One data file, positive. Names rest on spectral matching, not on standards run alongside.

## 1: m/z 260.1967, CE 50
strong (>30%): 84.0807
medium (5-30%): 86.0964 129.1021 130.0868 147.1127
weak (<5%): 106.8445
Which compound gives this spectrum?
H-Lys-Leu-OH, C12H25N3O3, [M+H]+, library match (level 2). SMILES CC(C)CC(NC(=O)C(N)CCCCN)C(=O)O Ambiguous: Lysyl-Isoleucine (CCC(C)C(NC(=O)C(N)CCCCN)C(=O)O) fits too. Class: Organic acids and derivatives / Carboxylic acids and derivatives. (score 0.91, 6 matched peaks). Elutes at 894 s.
Annotated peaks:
  84.0807 C5H10N+ (loss of C7H16N2O3)
  86.0964 C5H12N+ (loss of C7H14N2O3)
  129.1021 C6H13N2O+ (loss of C6H13NO2)
  130.0868 C6H12NO2+ (loss of C6H14N2O)
  147.1127 C6H15N2O2+ (loss of C6H11NO)

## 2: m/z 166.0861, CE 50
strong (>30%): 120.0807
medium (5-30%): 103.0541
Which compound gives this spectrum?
Phenylalanine, C9H11NO2, [M+H]+, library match (level 2). SMILES NC(Cc1ccccc1)C(=O)O. Compound class: Carboxylic acids and derivatives. Elutes at 893 s.
Annotated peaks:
  103.0541 C8H7+ (loss of CH5NO2)
  120.0807 C8H10N+ (loss of CH2O2)

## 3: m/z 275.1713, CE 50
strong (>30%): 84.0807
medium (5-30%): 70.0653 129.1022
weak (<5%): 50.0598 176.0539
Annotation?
The ion is C11H23N4O4+. This ion alone may not settle the call. Estimated probability 0.94. Elutes at 893 s.
Annotated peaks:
  70.0653 C4H8N+
  84.0807 C5H10N+ (loss of C6H13N3O4)
  129.1022 C6H13N2O+ (loss of C5H10N2O3)

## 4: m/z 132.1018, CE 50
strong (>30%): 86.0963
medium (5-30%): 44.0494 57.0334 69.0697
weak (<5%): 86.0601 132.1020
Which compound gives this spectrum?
Level 3: C6H13NO2 | [M+H]+ | Leucine or isomer | CC(C)CC(N)C(=O)O Alternative with the same formula: Norleucine (CCCCC(N)C(=O)O). Class: Organic acids and derivatives / Carboxylic acids and derivatives. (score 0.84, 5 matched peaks). Elutes at 894 s.
Annotated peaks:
  44.0494 C2H6N+ (loss of C4H8O2)
  69.0697 C5H9+ (loss of CH5NO2)
  86.0963 C5H12N+ (loss of CH2O2)
  132.1020 C6H14NO2+ precursor

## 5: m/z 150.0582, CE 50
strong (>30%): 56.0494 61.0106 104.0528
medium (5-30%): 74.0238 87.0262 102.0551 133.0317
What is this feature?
Putatively Methionine (C5H11NO2S, [M+H]+): CSCCC(N)C(=O)O. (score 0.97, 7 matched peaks). Elutes at 894 s.
Annotated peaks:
  56.0494 C3H6N+ (loss of C2H6O2S)
  61.0106 C2H5S+ (loss of C3H7NO2)
  74.0238 C2H4NO2+ (loss of C3H8S)
  87.0262 C4H7S+ (loss of CH5NO2)
  102.0551 C4H8NO2+ (loss of CH4S)
  104.0528 C4H10NS+ (loss of CH2O2)
  133.0317 C5H9O2S+ (loss of NH3)

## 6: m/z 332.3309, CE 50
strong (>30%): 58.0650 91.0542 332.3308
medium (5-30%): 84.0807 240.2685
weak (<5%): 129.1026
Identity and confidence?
The ion is C23H42N+. Likely class: Benzene and substituted derivatives. Estimated probability 1.00. Elutes at 894 s.
Annotated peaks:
  58.0650 C3H8N+
  84.0807 C5H10N+
  91.0542 C7H7+
  240.2685 C16H34N+ (loss of C7H8)
  332.3308 C23H42N+ precursor

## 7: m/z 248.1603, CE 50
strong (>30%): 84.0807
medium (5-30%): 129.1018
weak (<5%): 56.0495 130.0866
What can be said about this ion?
C10H22N3O4+; most likely C10H21N3O4 as [M+H]+. No structure assigned. Likely class: Carboxylic acids and derivatives. Estimated probability 1.00. Elutes at 893 s.
Ranked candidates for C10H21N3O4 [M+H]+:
  Lysyl threonine, CC(O)C(NC(=O)C(N)CCCCN)C(=O)O, p=0.31
  Thr-Lys, CC(O)C(N)C(=O)NC(CCCCN)C(=O)O, p=0.05
  not listed, p=0.64
Annotated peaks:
  56.0495 C3H6N+ (loss of C7H16N2O4)
  84.0807 C5H10N+ (loss of C5H12N2O4)
  129.1018 C6H13N2O+ (loss of C4H9NO3)

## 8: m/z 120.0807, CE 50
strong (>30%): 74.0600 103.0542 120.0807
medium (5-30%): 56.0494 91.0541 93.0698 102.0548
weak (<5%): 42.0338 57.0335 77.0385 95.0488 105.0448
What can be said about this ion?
The ion is C8H10N+. May be an in-source fragment. Estimated probability 1.00. Elutes at 893 s.
Annotated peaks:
  56.0494 C3H6N+ (loss of C5H4)
  77.0385 C6H5+ (loss of C2H5N)
  91.0541 C7H7+ (loss of CH3N)
  93.0698 C7H9+ (loss of HCN)
  103.0542 C8H7+ (loss of NH3)
  120.0807 C8H10N+ precursor

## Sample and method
Acquired on: Thermo Orbitrap Exploris 240
Sample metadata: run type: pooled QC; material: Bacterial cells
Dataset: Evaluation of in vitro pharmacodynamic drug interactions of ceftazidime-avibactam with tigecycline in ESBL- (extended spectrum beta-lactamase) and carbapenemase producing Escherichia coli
